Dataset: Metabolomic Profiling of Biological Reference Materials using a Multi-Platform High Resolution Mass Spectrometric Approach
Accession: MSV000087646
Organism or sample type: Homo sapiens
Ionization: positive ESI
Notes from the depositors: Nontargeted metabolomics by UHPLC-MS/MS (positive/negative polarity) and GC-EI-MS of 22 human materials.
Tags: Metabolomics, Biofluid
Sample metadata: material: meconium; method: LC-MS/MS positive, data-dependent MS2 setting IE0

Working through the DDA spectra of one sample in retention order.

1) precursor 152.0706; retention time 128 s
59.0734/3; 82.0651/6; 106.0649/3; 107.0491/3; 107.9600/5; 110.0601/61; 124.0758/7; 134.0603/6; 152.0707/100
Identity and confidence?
Ion formula C8H10NO2+; adduct and structure open.
Peak assignments: 82.0651 C5H8N+ (loss of C3H2O2); 106.0649 C7H8N+ (loss of CH2O2); 107.0491 C7H7O+ (loss of CH3NO); 110.0601 C6H8NO+ (loss of C2H2O); 124.0758 C7H10NO+ (loss of CO); 134.0603 C8H8NO+ (loss of H2O); 152.0707 precursor

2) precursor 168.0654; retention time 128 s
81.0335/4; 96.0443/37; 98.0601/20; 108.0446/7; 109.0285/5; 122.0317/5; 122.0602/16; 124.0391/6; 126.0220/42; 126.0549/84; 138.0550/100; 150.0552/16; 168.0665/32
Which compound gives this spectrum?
Ion formula C8H10NO3+; adduct and structure open. May be an in-source fragment.
Peak assignments: 81.0335 C5H5O+ (loss of C3H5NO2); 96.0443 C5H6NO+ (loss of C3H4O2); 98.0601 C5H8NO+ (loss of C3H2O2); 108.0446 C6H6NO+ (loss of C2H4O2); 109.0285 C6H5O2+ (loss of C2H5NO); 122.0602 C7H8NO+ (loss of CH2O2); 124.0391 C6H6NO2+ (loss of C2H4O); 126.0549 C6H8NO2+ (loss of C2H2O); 138.0550 C7H8NO2+ (loss of CH2O); 150.0552 C8H8NO2+ (loss of H2O); 168.0665 precursor

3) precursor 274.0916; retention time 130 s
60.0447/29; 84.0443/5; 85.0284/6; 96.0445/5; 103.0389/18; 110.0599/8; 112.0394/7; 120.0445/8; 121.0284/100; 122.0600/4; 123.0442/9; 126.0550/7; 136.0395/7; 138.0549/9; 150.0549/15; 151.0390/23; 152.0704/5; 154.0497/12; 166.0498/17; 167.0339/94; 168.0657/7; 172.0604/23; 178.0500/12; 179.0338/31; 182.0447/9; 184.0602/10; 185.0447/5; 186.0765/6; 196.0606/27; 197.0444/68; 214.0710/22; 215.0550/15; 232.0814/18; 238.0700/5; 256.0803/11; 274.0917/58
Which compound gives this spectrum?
Ion formula C11H16NO7+; adduct and structure open. Likely class: Organooxygen compounds.
Peak assignments: 60.0447 C2H6NO+; 84.0443 C4H6NO+ (loss of C7H10O6); 85.0284 C4H5O2+ (loss of C7H11NO5); 96.0445 C5H6NO+ (loss of C6H10O6); 103.0389 C4H7O3+ (loss of C7H9NO4); 110.0599 C6H8NO+ (loss of C5H8O6); 112.0394 C5H6NO2+ (loss of C6H10O5); 120.0445 C7H6NO+ (loss of C4H10O6); 121.0284 C7H5O2+ (loss of C4H11NO5); 122.0600 C7H8NO+ (loss of C4H8O6); 123.0442 C7H7O2+ (loss of C4H9NO5); 126.0550 C6H8NO2+ (loss of C5H8O5); 136.0395 C7H6NO2+ (loss of C4H10O5); 138.0549 C7H8NO2+ (loss of C4H8O5); 150.0549 C8H8NO2+ (loss of C3H8O5); 151.0390 C8H7O3+ (loss of C3H9NO4); 152.0704 C8H10NO2+ (loss of C3H6O5); 154.0497 C7H8NO3+ (loss of C4H8O4); 166.0498 C8H8NO3+ (loss of C3H8O4); 167.0339 C8H7O4+ (loss of C3H9NO3); 168.0657 C8H10NO3+ (loss of C3H6O4); 172.0604 C7H10NO4+ (loss of C4H6O3); 178.0500 C9H8NO3+ (loss of C2H8O4); 179.0338 C9H7O4+ (loss of C2H9NO3); 182.0447 C8H8NO4+ (loss of C3H8O3); 184.0602 C8H10NO4+ (loss of C3H6O3); 185.0447 C8H9O5+ (loss of C3H7NO2); 186.0765 C8H12NO4+ (loss of C3H4O3); 196.0606 C9H10NO4+ (loss of C2H6O3); 197.0444 C9H9O5+ (loss of C2H7NO2); 214.0710 C9H12NO5+ (loss of C2H4O2); 215.0550 C9H11O6+ (loss of C2H5NO); 232.0814 C9H14NO6+ (loss of C2H2O); 238.0700 C11H12NO5+ (loss of 2 H2O); 274.0917 precursor

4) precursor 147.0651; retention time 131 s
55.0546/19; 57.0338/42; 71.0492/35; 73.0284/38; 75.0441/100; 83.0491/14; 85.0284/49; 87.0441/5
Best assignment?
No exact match. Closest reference: 3,4-dimethoxy-5-hydroxybenzaldehyde, COC(=CO)C(=CCC=O)OC ([M+H]+ 173.0808), shifted by -26.0157 (-C2H2). (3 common, 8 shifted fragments) So [M+H]+ of C6H10O4. The link is tentative.
Peak assignments: 55.0546 C4H7+ (loss of C2H4O4); 57.0338 C3H5O+ (loss of C3H6O3); 73.0284 C3H5O2+ (loss of C3H6O2); 75.0441 C3H7O2+ (loss of C3H4O2); 83.0491 C5H7O+ (loss of CH2O2 + H2O); 85.0284 C4H5O2+ (loss of C2H6O2); 87.0441 C4H7O2+ (loss of C2H4O2)

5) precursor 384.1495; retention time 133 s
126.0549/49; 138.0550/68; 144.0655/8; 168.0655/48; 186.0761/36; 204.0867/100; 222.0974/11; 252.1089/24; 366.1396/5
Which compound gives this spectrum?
Gal.beta.1-4GlcNAc, CC(=O)NC1C(O)OC(CO)C(OC2OC(CO)C(O)C(O)C2O)C1O or a close isomer (C14H25NO11, [M+H]+).
Chance of each structure for C14H25NO11 [M+H]+: Gal.beta.1-4GlcNAc, CC(=O)NC1C(O)OC(CO)C(OC2OC(CO)C(O)C(O)C2O)C1O: 27%; Glycan Lacto-N-biose, CC(=O)NC1C(O)OC(CO)C(O)C1OC1OC(CO)C(O)C(O)C1O: 14%; beta-Galp-(1->6)-GlcNAcp, CC(=O)NC1C(O)OC(COC2OC(CO)C(O)C(O)C2O)C(O)C1O: 7%; beta-GalpNAc-(1->2)-Galp, CC(=O)NC1C(OC2C(O)OC(CO)C(O)C2O)OC(CO)C(O)C1O: 3%; not listed: 49%
Peak assignments: 126.0549 C6H8NO2+; 138.0550 C7H8NO2+; 144.0655 C6H10NO3+; 168.0655 C8H10NO3+; 186.0761 C8H12NO4+ (loss of C6H14O7); 204.0867 C8H14NO5+ (loss of C6H12O6); 222.0974 C8H16NO6+ (loss of C6H10O5); 366.1396 C14H24NO10+ (loss of H2O)

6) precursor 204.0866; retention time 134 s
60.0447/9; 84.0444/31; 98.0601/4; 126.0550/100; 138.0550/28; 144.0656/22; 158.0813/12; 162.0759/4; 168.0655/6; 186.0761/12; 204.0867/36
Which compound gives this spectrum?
Ion formula C8H14NO5+; adduct and structure open.
Peak assignments: 60.0447 C2H6NO+ (loss of C6H8O4); 84.0444 C4H6NO+ (loss of C4H8O4); 98.0601 C5H8NO+ (loss of C3H6O4); 126.0550 C6H8NO2+ (loss of C2H6O3); 138.0550 C7H8NO2+ (loss of CH6O3); 144.0656 C6H10NO3+ (loss of C2H4O2); 158.0813 C7H12NO3+ (loss of CH2O2); 162.0759 C6H12NO4+ (loss of C2H2O); 168.0655 C8H10NO3+ (loss of 2 H2O); 186.0761 C8H12NO4+ (loss of H2O); 204.0867 precursor

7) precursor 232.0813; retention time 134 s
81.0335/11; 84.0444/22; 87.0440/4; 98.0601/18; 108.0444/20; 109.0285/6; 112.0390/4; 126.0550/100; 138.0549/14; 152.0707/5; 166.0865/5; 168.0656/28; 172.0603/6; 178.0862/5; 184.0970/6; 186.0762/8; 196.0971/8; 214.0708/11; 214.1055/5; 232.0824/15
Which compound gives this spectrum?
Ion formula C9H14NO6+; adduct and structure open.
Peak assignments: 81.0335 C5H5O+ (loss of C4H9NO5); 84.0444 C4H6NO+ (loss of C5H8O5); 87.0440 C4H7O2+ (loss of C5H7NO4); 98.0601 C5H8NO+ (loss of C4H6O5); 108.0444 C6H6NO+ (loss of C3H8O5); 109.0285 C6H5O2+ (loss of C3H9NO4); 112.0390 C5H6NO2+ (loss of C4H8O4); 126.0550 C6H8NO2+ (loss of C3H6O4); 138.0549 C7H8NO2+ (loss of C2H6O4); 152.0707 C8H10NO2+ (loss of CH4O4); 168.0656 C8H10NO3+ (loss of CH2O2 + H2O); 172.0603 C7H10NO4+ (loss of C2H4O2); 186.0762 C8H12NO4+ (loss of CH2O2); 214.0708 C9H12NO5+ (loss of H2O); 232.0824 precursor

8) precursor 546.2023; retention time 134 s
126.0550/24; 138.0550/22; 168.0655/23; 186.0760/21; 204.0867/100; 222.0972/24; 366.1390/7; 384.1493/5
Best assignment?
Ion formula C20H36NO16+; adduct and structure open. Likely class: Organooxygen compounds.
Peak assignments: 126.0550 C6H8NO2+; 138.0550 C7H8NO2+; 168.0655 C8H10NO3+; 186.0760 C8H12NO4+; 204.0867 C8H14NO5+; 222.0972 C8H16NO6+; 366.1390 C14H24NO10+ (loss of C6H12O6); 384.1493 C14H26NO11+ (loss of C6H10O5)
